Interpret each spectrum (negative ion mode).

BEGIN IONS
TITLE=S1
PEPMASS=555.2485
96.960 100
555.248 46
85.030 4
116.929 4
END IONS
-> Not annotated. Collision energy 27.5.

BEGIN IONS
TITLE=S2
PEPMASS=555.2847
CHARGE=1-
555.285 100 C25H47O11S- (precursor)
80.965 57 HO3S-
94.981 13 CH3O3S-
225.008 13 C6H9O7S-
164.987 10 C4H5O5S-
79.957 8
71.014 6 C3H3O2-
148.991 5 C4H5O4S-
78.986 5 CH3O2S-
152.986 5 C3H5O5S-
134.976 4 C3H3O4S-
69.063 4
106.981 3 C2H3O3S-
125.024 3 C6H5O3-
299.043 3
206.997 2 C6H7O6S-
87.009 2
122.976 2
73.030 2
85.030 2
97.030 2
END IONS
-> Composition C25H47O11S-; not identified further. Class: Glycerolipids. (p = 1.00). Collision energy 27.5.

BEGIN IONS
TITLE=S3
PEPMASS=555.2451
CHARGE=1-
59.014 100 C2H3O2-
73.030 50 C3H5O2-
499.137 43
61.988 30
101.025 26 C4H5O3-
71.014 25 C3H3O2-
113.025 23 C5H5O3-
96.960 19
85.030 18 C4H5O2-
89.024 17 C3H5O3-
79.958 16
83.014 15 C4H3O2-
161.046 13 C6H9O5-
305.060 12
135.046 8 C8H7O2-
178.082 7
236.757 7
101.103 6
END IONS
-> Composition C27H39O12-; not identified further. (p = 0.99). Collision energy 27.5.

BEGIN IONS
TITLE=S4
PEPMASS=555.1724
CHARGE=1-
85.030 100 C4H5O2-
191.020 29 C6H7O7-
147.030 16 C5H7O5-
57.035 12 C3H5O-
59.014 12 C2H3O2-
129.020 10 C5H5O4-
71.014 6 C3H3O2-
111.009 5 C5H3O3-
73.030 4
83.014 4
END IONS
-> C25H31O14-; most likely C25H32O14 as [M-H]-. No structure assigned. Class: Carboxylic acids and derivatives. (p = 0.97). Collision energy 27.5.

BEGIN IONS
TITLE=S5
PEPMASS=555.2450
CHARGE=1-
59.014 100 C2H3O2-
61.988 37
71.014 30 C3H3O2-
85.029 22 C4H5O2-
73.029 21 C3H5O2-
89.024 20 C3H5O3-
96.960 16
113.025 16 C5H5O3-
307.193 16 C18H27O4-
87.045 14 C4H7O2-
101.024 13 C4H5O3-
82.954 12
135.045 12 C8H7O2-
118.981 11
116.929 11
525.363 10
161.025 9 C9H5O3-
88.988 8 C2HO4-
185.971 8
52.928 7
END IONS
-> Composition C27H39O12-; not identified further. (p = 0.99). Collision energy 27.5.

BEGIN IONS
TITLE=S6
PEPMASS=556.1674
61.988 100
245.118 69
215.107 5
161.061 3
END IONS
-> Unknown. Collision energy 27.5.

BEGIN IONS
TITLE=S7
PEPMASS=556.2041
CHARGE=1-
214.109 100 C10H16NO4-
142.124 54 C8H16NO-
168.103 28 C9H14NO2-
170.119 27 C9H16NO2-
72.046 10 C3H6NO-
85.030 8 C4H5O2-
135.045 5 C8H7O2-
61.988 4
161.024 4 C9H5O3-
341.088 4
179.035 4
179.056 3
281.066 3
END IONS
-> Precursor ion composition C25H34NO13-; no structure assigned. Collision energy 27.5.

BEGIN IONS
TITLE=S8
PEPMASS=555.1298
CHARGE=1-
271.061 100 C15H11O5-
243.066 26 C14H11O4-
124.017 7
152.011 6
555.129 6 C31H23O10- (precursor)
253.051 5 C15H9O4-
139.004 4
225.056 4
136.988 3
END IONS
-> C31H23O10-; most likely C31H24O10 as [M-H]-. No structure assigned. (p = 0.99). Collision energy 27.5.

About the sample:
Species named by the depositors: Leonurus japonicus
Instrument: Q Exactive
Title: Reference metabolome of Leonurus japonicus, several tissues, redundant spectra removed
